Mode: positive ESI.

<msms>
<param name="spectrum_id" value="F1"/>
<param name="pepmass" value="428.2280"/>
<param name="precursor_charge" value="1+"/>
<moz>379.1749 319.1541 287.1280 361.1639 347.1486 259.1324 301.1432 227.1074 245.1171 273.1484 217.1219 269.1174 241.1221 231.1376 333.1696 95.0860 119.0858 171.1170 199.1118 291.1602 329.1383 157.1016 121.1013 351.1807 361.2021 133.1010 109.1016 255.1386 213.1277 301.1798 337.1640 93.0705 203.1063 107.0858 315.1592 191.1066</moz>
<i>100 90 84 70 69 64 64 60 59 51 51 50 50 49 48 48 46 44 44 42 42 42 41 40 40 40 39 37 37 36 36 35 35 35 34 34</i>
<ion>"C20H27O7+" "C18H23O5+" "" "" "" "" "C18H21O4+" "C15H15O2+" "" "" "" "" "" "" "C19H25O5+" "C7H11+" "C9H11+" "C13H15+" "C14H15O+" "C17H23O4+" "C19H21O5+" "C12H13+" "C9H13+" "C19H27O6+" "" "C10H13+" "C8H13+" "" "C15H17O+" "C19H25O3+" "" "C7H9+" "" "C8H11+" "C19H23O4+" "C12H15O2+"</ion>
</msms>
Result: Ion C21H34NO8+, likely [M+NH4]+ of C21H30O8; structure open. Confidence 0.96. RT 9.6 min.

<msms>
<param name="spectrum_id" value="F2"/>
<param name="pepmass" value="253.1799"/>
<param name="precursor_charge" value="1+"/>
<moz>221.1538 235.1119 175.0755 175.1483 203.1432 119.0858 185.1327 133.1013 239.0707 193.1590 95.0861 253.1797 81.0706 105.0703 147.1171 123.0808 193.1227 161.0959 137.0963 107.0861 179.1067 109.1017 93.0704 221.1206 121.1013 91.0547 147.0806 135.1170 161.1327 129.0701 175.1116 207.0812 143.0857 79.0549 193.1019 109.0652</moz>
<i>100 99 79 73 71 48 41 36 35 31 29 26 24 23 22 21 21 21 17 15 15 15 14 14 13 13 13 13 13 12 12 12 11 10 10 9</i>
<ion>"C14H21O2+" "" "" "C13H19+" "C14H19O+" "C9H11+" "C14H17+" "C10H13+" "" "C13H21O+" "C7H11+" "C15H25O3+ (precursor)" "C6H9+" "C8H9+" "C11H15+" "C8H11O+" "C12H17O2+" "" "C9H13O+" "C8H11+" "C11H15O2+" "C8H13+" "C7H9+" "" "C9H13+" "C7H7+" "" "C10H15+" "C12H17+" "C10H9+" "C12H15O+" "" "" "C6H7+" "" "C7H9O+"</ion>
</msms>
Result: Ion formula C15H25O3+; adduct and structure open. Confidence 1.00. RT 9.8 min.

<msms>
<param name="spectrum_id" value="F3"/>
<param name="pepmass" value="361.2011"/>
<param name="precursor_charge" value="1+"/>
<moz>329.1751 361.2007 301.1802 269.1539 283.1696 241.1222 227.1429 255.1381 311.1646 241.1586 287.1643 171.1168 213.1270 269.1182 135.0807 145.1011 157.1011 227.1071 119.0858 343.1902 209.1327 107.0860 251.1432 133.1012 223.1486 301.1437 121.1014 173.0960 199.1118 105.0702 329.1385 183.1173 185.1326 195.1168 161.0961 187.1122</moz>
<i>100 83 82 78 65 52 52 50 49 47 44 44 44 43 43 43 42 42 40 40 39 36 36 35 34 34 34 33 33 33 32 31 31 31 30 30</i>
<ion>"C20H25O4+" "C21H29O5+ (precursor)" "C19H25O3+" "C18H21O2+" "C19H23O2+" "C16H17O2+" "C16H19O+" "C17H19O2+" "C20H23O3+" "C17H21O+" "C18H23O3+" "C13H15+" "" "" "C9H11O+" "C11H13+" "C12H13+" "C15H15O2+" "C9H11+" "C21H27O4+" "C16H17+" "C8H11+" "C18H19O+" "C10H13+" "C17H19+" "C18H21O4+" "C9H13+" "C12H13O+" "C14H15O+" "C8H9+" "" "C14H15+" "C14H17+" "C15H15+" "C11H13O+" "C13H15O+"</ion>
</msms>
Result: Ion formula C21H29O5+; adduct and structure open. Confidence 1.00. RT 9.9 min.

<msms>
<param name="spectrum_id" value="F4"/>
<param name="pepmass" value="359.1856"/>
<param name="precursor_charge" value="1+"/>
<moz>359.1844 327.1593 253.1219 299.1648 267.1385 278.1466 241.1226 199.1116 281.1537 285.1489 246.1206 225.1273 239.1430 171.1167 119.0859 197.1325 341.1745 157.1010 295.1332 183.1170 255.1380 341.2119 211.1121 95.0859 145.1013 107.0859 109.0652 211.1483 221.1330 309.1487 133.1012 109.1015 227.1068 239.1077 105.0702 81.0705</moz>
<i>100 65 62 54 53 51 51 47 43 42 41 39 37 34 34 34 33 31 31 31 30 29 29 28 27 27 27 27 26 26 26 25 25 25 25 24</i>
<ion>"C21H27O5+ (precursor)" "C20H23O4+" "" "C19H23O3+" "C18H19O2+" "" "C16H17O2+" "C14H15O+" "C19H21O2+" "C18H21O3+" "" "C16H17O+" "C17H19O+" "C13H15+" "C9H11+" "C15H17+" "C21H25O4+" "C12H13+" "C19H19O3+" "C14H15+" "C17H19O2+" "" "C15H15O+" "C7H11+" "C11H13+" "C8H11+" "C7H9O+" "C16H19+" "C17H17+" "C20H21O3+" "C10H13+" "C8H13+" "C15H15O2+" "C16H15O2+" "C8H9+" "C6H9+"</ion>
</msms>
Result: Ion formula C21H27O5+; adduct and structure open. Confidence 1.00. RT 9.9 min.

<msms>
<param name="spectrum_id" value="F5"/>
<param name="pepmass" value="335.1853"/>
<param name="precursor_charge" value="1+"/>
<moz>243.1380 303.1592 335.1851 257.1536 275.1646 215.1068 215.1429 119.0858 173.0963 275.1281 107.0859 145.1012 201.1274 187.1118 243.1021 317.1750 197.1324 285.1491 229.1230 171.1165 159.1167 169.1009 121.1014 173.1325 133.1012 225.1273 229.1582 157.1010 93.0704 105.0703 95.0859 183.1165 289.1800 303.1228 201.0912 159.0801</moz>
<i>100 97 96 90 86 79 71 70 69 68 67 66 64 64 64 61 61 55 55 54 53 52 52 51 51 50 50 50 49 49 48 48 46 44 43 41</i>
<ion>"C16H19O2+" "C18H23O4+" "C19H27O5+ (precursor)" "C17H21O2+" "C17H23O3+" "C14H15O2+" "C15H19O+" "C9H11+" "C12H13O+" "C16H19O4+" "C8H11+" "C11H13+" "C14H17O+" "C13H15O+" "" "C19H25O4+" "C15H17+" "C18H21O3+" "C15H17O2+" "C13H15+" "C12H15+" "C13H13+" "C9H13+" "C13H17+" "C10H13+" "C16H17O+" "" "C12H13+" "C7H9+" "C8H9+" "C7H11+" "C14H15+" "C18H25O3+" "" "C13H13O2+" "C11H11O+"</ion>
</msms>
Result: Ion formula C19H27O5+; adduct and structure open. Confidence 1.00. RT 9.7 min.

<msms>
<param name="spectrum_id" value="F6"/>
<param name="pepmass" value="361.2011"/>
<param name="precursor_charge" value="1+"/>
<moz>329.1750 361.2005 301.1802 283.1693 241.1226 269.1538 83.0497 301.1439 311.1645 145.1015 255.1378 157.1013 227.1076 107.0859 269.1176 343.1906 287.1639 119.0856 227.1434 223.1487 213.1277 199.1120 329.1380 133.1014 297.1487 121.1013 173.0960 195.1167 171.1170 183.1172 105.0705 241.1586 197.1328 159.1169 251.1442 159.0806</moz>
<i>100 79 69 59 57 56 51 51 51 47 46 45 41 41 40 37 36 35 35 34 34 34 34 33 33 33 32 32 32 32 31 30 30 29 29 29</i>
<ion>"C20H25O4+" "C21H29O5+ (precursor)" "C19H25O3+" "C19H23O2+" "C16H17O2+" "C18H21O2+" "C5H7O+" "C18H21O4+" "C20H23O3+" "C11H13+" "C17H19O2+" "C12H13+" "C15H15O2+" "C8H11+" "" "C21H27O4+" "" "C9H11+" "C16H19O+" "C17H19+" "C15H17O+" "C14H15O+" "" "C10H13+" "C19H21O3+" "C9H13+" "C12H13O+" "C15H15+" "C13H15+" "C14H15+" "C8H9+" "C17H21O+" "C15H17+" "C12H15+" "C18H19O+" "C11H11O+"</ion>
</msms>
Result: Ion formula C21H29O5+; adduct and structure open. Confidence 1.00. RT 9.8 min.

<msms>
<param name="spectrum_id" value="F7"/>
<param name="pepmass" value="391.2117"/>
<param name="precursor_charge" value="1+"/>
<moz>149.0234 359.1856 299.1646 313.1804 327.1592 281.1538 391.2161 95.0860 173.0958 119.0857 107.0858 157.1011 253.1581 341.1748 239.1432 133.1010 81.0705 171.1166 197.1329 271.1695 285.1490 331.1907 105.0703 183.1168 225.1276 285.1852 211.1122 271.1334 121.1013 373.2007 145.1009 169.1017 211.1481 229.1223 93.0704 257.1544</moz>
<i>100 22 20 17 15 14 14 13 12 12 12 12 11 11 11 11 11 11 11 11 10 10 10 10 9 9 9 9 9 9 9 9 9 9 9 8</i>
<ion>"C8H5O3+" "C21H27O5+" "C19H23O3+" "C20H25O3+" "C20H23O4+" "C19H21O2+" "C22H31O6+ (precursor)" "C7H11+" "C12H13O+" "C9H11+" "C8H11+" "C12H13+" "" "C21H25O4+" "C17H19O+" "C10H13+" "C6H9+" "C13H15+" "C15H17+" "C18H23O2+" "C18H21O3+" "C20H27O4+" "C8H9+" "C14H15+" "C16H17O+" "C19H25O2+" "C15H15O+" "C17H19O3+" "C9H13+" "C22H29O5+" "C11H13+" "C13H13+" "C16H19+" "C15H17O2+" "C7H9+" "C17H21O2+"</ion>
</msms>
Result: Ion formula C22H31O6+; adduct and structure open. Confidence 1.00. RT 9.8 min.

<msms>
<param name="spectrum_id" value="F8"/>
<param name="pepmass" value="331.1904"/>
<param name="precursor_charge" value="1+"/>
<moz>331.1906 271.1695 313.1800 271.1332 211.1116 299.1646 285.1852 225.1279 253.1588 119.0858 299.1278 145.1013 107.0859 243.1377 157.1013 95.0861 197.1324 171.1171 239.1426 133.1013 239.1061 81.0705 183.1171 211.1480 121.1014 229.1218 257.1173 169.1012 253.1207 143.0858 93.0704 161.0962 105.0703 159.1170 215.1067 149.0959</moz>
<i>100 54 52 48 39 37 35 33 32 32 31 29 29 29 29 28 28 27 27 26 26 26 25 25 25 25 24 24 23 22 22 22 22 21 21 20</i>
<ion>"C20H27O4+ (precursor)" "C18H23O2+" "C20H25O3+" "C17H19O3+" "C15H15O+" "C19H23O3+" "C19H25O2+" "C16H17O+" "C18H21O+" "C9H11+" "" "C11H13+" "C8H11+" "" "C12H13+" "C7H11+" "C15H17+" "C13H15+" "" "C10H13+" "" "C6H9+" "C14H15+" "C16H19+" "C9H13+" "" "C16H17O3+" "C13H13+" "" "C11H11+" "C7H9+" "C11H13O+" "C8H9+" "C12H15+" "C14H15O2+" "C10H13O+"</ion>
</msms>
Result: Ion formula C20H27O4+; adduct and structure open. Confidence 1.00. RT 9.7 min.

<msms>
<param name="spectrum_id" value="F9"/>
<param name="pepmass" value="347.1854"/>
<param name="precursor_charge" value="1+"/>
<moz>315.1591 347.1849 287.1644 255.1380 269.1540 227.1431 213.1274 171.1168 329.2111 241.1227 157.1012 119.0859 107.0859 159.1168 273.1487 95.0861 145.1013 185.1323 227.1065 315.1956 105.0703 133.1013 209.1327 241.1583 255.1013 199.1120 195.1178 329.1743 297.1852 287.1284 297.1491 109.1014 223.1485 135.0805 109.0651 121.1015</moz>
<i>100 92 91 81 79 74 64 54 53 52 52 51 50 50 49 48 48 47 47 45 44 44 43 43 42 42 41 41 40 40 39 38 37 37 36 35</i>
<ion>"C19H23O4+" "C20H27O5+ (precursor)" "C18H23O3+" "C17H19O2+" "C18H21O2+" "C16H19O+" "C15H17O+" "C13H15+" "" "C16H17O2+" "C12H13+" "C9H11+" "C8H11+" "C12H15+" "C17H21O3+" "C7H11+" "C11H13+" "C14H17+" "C15H15O2+" "" "C8H9+" "C10H13+" "C16H17+" "" "" "C14H15O+" "C15H15+" "" "" "C17H19O4+" "C19H21O3+" "C8H13+" "C17H19+" "C9H11O+" "C7H9O+" "C9H13+"</ion>
</msms>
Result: Ion formula C20H27O5+; adduct and structure open. Confidence 1.00. RT 9.9 min.

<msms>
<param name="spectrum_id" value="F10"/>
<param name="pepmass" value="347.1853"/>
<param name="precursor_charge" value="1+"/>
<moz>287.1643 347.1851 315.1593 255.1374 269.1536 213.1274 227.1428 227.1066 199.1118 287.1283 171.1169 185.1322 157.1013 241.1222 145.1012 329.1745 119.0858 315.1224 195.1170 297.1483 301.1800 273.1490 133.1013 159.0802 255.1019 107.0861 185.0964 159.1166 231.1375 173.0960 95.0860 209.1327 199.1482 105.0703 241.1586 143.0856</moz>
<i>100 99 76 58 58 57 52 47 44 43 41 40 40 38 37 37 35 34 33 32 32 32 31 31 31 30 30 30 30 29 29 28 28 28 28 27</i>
<ion>"C18H23O3+" "C20H27O5+ (precursor)" "C19H23O4+" "" "C18H21O2+" "C15H17O+" "" "C15H15O2+" "C14H15O+" "C17H19O4+" "C13H15+" "C14H17+" "C12H13+" "C16H17O2+" "C11H13+" "C20H25O4+" "C9H11+" "" "C15H15+" "C19H21O3+" "C19H25O3+" "C17H21O3+" "C10H13+" "C11H11O+" "" "C8H11+" "C13H13O+" "C12H15+" "" "C12H13O+" "C7H11+" "C16H17+" "C15H19+" "C8H9+" "C17H21O+" "C11H11+"</ion>
</msms>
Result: Ion formula C20H27O5+; adduct and structure open. Confidence 1.00. RT 9.6 min.

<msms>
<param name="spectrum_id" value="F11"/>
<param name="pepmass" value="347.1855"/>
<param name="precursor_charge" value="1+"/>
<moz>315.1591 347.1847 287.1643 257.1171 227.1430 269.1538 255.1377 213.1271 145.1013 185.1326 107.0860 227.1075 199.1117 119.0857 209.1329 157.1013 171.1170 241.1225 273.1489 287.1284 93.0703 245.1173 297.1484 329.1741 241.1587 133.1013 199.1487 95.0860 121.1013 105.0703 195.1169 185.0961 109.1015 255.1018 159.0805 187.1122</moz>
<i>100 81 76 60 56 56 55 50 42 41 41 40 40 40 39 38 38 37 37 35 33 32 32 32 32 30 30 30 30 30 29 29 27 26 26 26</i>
<ion>"C19H23O4+" "C20H27O5+ (precursor)" "C18H23O3+" "C16H17O3+" "C16H19O+" "C18H21O2+" "" "C15H17O+" "C11H13+" "C14H17+" "C8H11+" "C15H15O2+" "C14H15O+" "C9H11+" "C16H17+" "C12H13+" "C13H15+" "C16H17O2+" "C17H21O3+" "C17H19O4+" "C7H9+" "C15H17O3+" "C19H21O3+" "" "C17H21O+" "C10H13+" "C15H19+" "C7H11+" "C9H13+" "C8H9+" "C15H15+" "C13H13O+" "C8H13+" "" "C11H11O+" "C13H15O+"</ion>
</msms>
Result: Ion formula C20H27O5+; adduct and structure open. Confidence 1.00. RT 9.8 min.

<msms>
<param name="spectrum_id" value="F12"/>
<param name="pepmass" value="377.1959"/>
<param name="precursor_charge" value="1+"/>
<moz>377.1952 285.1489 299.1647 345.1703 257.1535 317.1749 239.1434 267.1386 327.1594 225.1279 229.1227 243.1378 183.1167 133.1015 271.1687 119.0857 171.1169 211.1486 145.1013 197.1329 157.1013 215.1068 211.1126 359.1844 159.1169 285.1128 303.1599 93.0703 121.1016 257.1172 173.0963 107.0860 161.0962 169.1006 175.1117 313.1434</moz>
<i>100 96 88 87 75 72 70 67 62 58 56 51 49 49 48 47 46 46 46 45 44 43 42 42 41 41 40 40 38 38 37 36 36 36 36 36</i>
<ion>"C21H29O6+ (precursor)" "C18H21O3+" "C19H23O3+" "C20H25O5+" "C17H21O2+" "C19H25O4+" "C17H19O+" "C18H19O2+" "C20H23O4+" "C16H17O+" "C15H17O2+" "C16H19O2+" "C14H15+" "C10H13+" "" "C9H11+" "C13H15+" "C16H19+" "C11H13+" "C15H17+" "C12H13+" "C14H15O2+" "C15H15O+" "" "C12H15+" "" "C18H23O4+" "C7H9+" "C9H13+" "C16H17O3+" "C12H13O+" "C8H11+" "C11H13O+" "" "C12H15O+" "C19H21O4+"</ion>
</msms>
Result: Ion formula C21H29O6+; adduct and structure open. Confidence 1.00. RT 9.7 min.

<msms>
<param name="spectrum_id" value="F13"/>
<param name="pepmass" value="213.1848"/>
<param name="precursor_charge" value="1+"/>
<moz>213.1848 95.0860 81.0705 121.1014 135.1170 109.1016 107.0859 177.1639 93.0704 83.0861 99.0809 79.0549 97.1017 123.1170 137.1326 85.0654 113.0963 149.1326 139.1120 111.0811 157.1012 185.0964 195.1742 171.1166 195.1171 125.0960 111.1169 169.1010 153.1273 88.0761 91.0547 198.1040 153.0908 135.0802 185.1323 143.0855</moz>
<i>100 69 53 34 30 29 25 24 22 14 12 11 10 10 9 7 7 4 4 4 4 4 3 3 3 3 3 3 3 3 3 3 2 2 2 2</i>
<ion>"C13H25O2+ (precursor)" "C7H11+" "C6H9+" "" "C10H15+" "C8H13+" "C8H11+" "C13H21+" "C7H9+" "C6H11+" "C6H11O+" "C6H7+" "C7H13+" "C9H15+" "C10H17+" "C5H9O+" "C7H13O+" "C11H17+" "C9H15O+" "C7H11O+" "" "" "C13H23O+" "" "" "C8H13O+" "C8H15+" "" "C10H17O+" "" "" "" "" "" "" ""</ion>
</msms>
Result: Ion C13H25O2+, likely [M+H]+ of C13H24O2; structure open. Confidence 0.91. RT 9.6 min.

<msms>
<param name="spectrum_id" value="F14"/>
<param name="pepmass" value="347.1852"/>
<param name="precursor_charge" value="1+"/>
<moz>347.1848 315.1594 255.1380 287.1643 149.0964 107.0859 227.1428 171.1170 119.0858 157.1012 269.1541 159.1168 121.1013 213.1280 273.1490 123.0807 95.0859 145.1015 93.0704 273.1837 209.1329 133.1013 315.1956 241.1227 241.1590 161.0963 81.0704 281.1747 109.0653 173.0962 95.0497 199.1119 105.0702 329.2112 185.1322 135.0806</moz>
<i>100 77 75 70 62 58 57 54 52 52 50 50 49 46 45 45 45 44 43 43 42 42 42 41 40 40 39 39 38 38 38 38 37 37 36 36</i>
<ion>"C20H27O5+ (precursor)" "C19H23O4+" "C17H19O2+" "C18H23O3+" "C10H13O+" "C8H11+" "" "C13H15+" "C9H11+" "C12H13+" "C18H21O2+" "C12H15+" "C9H13+" "C15H17O+" "C17H21O3+" "C8H11O+" "C7H11+" "C11H13+" "C7H9+" "" "C16H17+" "C10H13+" "" "C16H17O2+" "C17H21O+" "C11H13O+" "C6H9+" "C16H25O4+" "C7H9O+" "C12H13O+" "C6H7O+" "C14H15O+" "C8H9+" "" "C14H17+" "C9H11O+"</ion>
</msms>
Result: Ion formula C20H27O5+; adduct and structure open. Confidence 1.00. RT 10.0 min.

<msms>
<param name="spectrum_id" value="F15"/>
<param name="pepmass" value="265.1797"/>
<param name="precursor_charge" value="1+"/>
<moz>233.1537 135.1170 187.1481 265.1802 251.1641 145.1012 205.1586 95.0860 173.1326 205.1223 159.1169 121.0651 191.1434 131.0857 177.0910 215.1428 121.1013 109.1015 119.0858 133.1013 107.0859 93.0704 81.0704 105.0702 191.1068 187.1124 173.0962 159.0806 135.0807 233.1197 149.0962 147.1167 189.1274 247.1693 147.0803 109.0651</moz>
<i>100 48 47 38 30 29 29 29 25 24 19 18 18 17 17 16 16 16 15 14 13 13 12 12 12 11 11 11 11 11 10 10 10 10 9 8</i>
<ion>"C15H21O2+" "C10H15+" "C14H19+" "C16H25O3+ (precursor)" "C15H23O3+" "C11H13+" "C14H21O+" "C7H11+" "C13H17+" "" "C12H15+" "" "C13H19O+" "C10H11+" "C11H13O2+" "C15H19O+" "C9H13+" "C8H13+" "C9H11+" "C10H13+" "C8H11+" "C7H9+" "C6H9+" "C8H9+" "C12H15O2+" "C13H15O+" "" "" "C9H11O+" "" "C10H13O+" "C11H15+" "C13H17O+" "C16H23O2+" "" "C7H9O+"</ion>
</msms>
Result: Level 3: related to the [M+H-2H2O]+ ion of a known compound, COC(=O)C1=CC(O)C23OOC1CC2(C)CCC3C(C)C, with +H4 (+4.0313 Da). (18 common, 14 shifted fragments) Ion formula C16H25O3+. Treat the relationship as a lead only. RT 9.9 min.

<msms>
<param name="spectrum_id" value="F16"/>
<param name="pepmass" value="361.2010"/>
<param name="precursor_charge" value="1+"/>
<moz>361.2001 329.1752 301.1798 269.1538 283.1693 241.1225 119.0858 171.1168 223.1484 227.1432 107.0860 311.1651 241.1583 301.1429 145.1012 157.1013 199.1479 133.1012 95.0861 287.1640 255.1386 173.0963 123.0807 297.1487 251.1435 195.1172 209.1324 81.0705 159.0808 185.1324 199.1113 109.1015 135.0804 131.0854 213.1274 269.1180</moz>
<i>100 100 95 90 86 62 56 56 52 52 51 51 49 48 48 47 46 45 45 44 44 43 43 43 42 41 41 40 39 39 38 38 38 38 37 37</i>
<ion>"C21H29O5+ (precursor)" "C20H25O4+" "C19H25O3+" "C18H21O2+" "C19H23O2+" "C16H17O2+" "C9H11+" "C13H15+" "C17H19+" "C16H19O+" "C8H11+" "C20H23O3+" "" "" "C11H13+" "C12H13+" "C15H19+" "C10H13+" "C7H11+" "C18H23O3+" "C17H19O2+" "C12H13O+" "C8H11O+" "C19H21O3+" "C18H19O+" "C15H15+" "C16H17+" "C6H9+" "C11H11O+" "C14H17+" "" "C8H13+" "C9H11O+" "C10H11+" "C15H17O+" ""</ion>
</msms>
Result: Ion formula C21H29O5+; adduct and structure open. Confidence 1.00. RT 10.0 min.

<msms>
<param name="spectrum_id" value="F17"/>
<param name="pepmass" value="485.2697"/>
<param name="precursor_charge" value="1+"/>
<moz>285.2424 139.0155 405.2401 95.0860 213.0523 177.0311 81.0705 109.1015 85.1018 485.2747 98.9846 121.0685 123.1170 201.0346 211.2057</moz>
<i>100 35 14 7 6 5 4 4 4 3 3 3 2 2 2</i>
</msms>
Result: No confident match or formula. RT 9.7 min.

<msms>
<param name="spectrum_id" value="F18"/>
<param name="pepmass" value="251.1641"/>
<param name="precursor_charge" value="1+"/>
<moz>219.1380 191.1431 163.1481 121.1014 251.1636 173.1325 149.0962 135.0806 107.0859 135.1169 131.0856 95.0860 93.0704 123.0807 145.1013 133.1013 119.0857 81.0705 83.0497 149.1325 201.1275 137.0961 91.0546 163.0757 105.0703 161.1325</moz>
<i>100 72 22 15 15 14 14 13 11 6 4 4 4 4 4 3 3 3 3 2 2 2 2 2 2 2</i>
<ion>"C14H19O2+" "C13H19O+" "C12H19+" "C9H13+" "C15H23O3+ (precursor)" "C13H17+" "C10H13O+" "C9H11O+" "C8H11+" "C10H15+" "C10H11+" "" "" "" "" "" "" "" "" "" "" "" "" "" "" ""</ion>
</msms>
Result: Ion formula C15H23O3+; adduct and structure open. Confidence 1.00. RT 9.9 min.

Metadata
Source given for the study: environmental samples
MS platform: Q Exactive
Preparation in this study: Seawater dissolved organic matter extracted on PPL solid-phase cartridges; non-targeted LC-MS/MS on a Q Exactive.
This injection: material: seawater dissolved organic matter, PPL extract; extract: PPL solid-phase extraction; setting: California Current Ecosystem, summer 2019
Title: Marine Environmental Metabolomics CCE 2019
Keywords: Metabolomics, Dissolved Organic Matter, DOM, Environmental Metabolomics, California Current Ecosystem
